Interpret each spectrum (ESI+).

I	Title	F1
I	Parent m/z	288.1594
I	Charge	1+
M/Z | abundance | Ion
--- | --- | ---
135.0438 | 100 | C8H7O2+ methylenedioxybenzyl or methoxybenzoyl
136.0472 | 8 | 
138.0911 | 29 | C8H12NO+ from *C=CC(=O)N1CCCCC1
153.1146 | 4 | 
288.1593 | 38 | C17H22NO3+ precursor
END
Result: [M+H]+, C17H21NO3, O=C(C=CCCc1ccc2c(c1)OCO2)N1CCCCC1, Piperanine [level 2]. Class: Benzodioxoles. Retention 356 s.

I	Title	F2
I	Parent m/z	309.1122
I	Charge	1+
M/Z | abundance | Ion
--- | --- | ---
107.0490 | 4 | C7H7O+
119.0491 | 18 | C8H7O+
131.0489 | 9 | C9H7O+
147.0438 | 100 | C9H7O2+
148.0472 | 8 | 
189.0544 | 3 | C11H9O3+
225.0907 | 16 | C15H13O2+
END
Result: Putatively Bisdemethoxycurcumin (C19H16O4, [M+H]+): C(=Cc1ccc(O)cc1)C(=O)CC(=O)C=Cc1ccc(O)cc1 The isomer 5-hydroxy-1,7-bis(4-hydroxyphenyl)hepta-1,4,6-trien-3-one (O=C(C=Cc1ccc(O)cc1)C=C(O)C=Cc1ccc(O)cc1) fits about as well. Compound class: Phenylpropanoids and polyketides / Diarylheptanoids. Retention 357 s.

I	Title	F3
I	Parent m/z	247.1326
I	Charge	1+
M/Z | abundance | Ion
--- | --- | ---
81.0343 | 4 | C5H5O+
103.0544 | 5 | C8H7+
117.0699 | 8 | C9H9+
129.0710 | 9 | 
130.0789 | 7 | 
131.0489 | 93 | C9H7O+
131.0837 | 15 | 
132.0523 | 13 | 
141.0693 | 100 | C11H9+
142.0751 | 10 | 
145.0660 | 5 | 
147.0809 | 21 | C10H11O+
147.1176 | 4 | C11H15+
159.0792 | 20 | 
169.0629 | 12 | 
173.0971 | 20 | 
186.1027 | 8 | 
187.0744 | 11 | C12H11O2+
201.1279 | 25 | C14H17O+
229.1223 | 11 | C15H17O2+
END
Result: Ion formula C15H19O3+; adduct and structure open. (p = 0.94). Retention 357 s.

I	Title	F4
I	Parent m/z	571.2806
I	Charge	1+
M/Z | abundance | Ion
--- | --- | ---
201.0547 | 19 | C12H9O3+
286.1440 | 100 | C17H20NO3+
287.1474 | 20 | 
END
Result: Ion formula C34H39N2O6+; adduct and structure open. Class: Benzodioxoles. (p = 1.00). Retention 361 s.

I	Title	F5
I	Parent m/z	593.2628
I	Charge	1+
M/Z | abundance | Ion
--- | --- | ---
286.1438 | 11 | C17H20NO3+
308.1259 | 100 | C17H19NNaO3+
309.1291 | 19 | 
326.1365 | 17 | C17H21NNaO4+
327.1391 | 4 | 
END
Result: Ion formula C34H38N2NaO6+; adduct and structure open. (p = 0.96). Retention 362 s.

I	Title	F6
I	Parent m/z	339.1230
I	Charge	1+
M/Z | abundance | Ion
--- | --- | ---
117.0333 | 7 | C8H5O+
119.0491 | 16 | C8H7O+ from *C=Cc1ccc(O)cc1
131.0490 | 10 | C9H7O+
137.0590 | 4 | C8H9O2+
145.0281 | 44 | C9H5O2+
146.0322 | 4 | 
147.0439 | 100 | C9H7O2+ coumaroyl acylium
148.0471 | 9 | 
149.0588 | 8 | C9H9O2+
151.0747 | 4 | C9H11O2+
161.0598 | 4 | C10H9O2+ from *CC(=O)C=Cc1ccc(O)cc1
177.0545 | 64 | C10H9O3+ feruloyl acylium
178.0580 | 6 | 
189.0544 | 4 | C11H9O3+
195.0801 | 8 | C14H11O+
223.0752 | 25 | C15H11O2+
224.0792 | 5 | 
255.1016 | 25 | C16H15O3+
256.1054 | 4 | 
END
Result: [M+H]+ of Demethoxycurcumin (C20H18O5); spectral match. c1cc(C=CC(=O)CC(=O)C=Cc2ccc(O)c(OC)c2)ccc1O. Retention 363 s.

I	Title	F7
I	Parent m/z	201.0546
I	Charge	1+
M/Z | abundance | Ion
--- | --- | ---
115.0538 | 100 | C9H7+
116.0589 | 7 | 
143.0486 | 31 | C10H7O+
159.0447 | 4 | 
171.0449 | 9 | C11H7O2+
201.0547 | 21 | C12H9O3+ precursor
END
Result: Ion formula C12H9O3+; adduct and structure open. Class: Benzodioxoles. (p = 1.00). Retention 364 s.

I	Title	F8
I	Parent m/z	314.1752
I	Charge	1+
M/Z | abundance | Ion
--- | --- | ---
103.0543 | 21 | C8H7+
131.0490 | 100 | C9H7O+
132.0523 | 9 | 
135.0439 | 6 | C8H7O2+
138.0911 | 19 | C8H12NO+
153.1143 | 3 | 
161.0596 | 27 | C10H9O2+
162.0628 | 3 | 
314.1753 | 12 | C19H24NO3+ precursor
END
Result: Ion formula C19H24NO3+; adduct and structure open. Class: Benzodioxoles. (p = 1.00). Retention 388 s.

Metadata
Source given for the study: food metagenome
Instrument: maXis
Preparation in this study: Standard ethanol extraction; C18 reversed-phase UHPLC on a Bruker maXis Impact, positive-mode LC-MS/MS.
Material: chicken flavor ramen seasoning
Method: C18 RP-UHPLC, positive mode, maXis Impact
Extract: ethanol
Data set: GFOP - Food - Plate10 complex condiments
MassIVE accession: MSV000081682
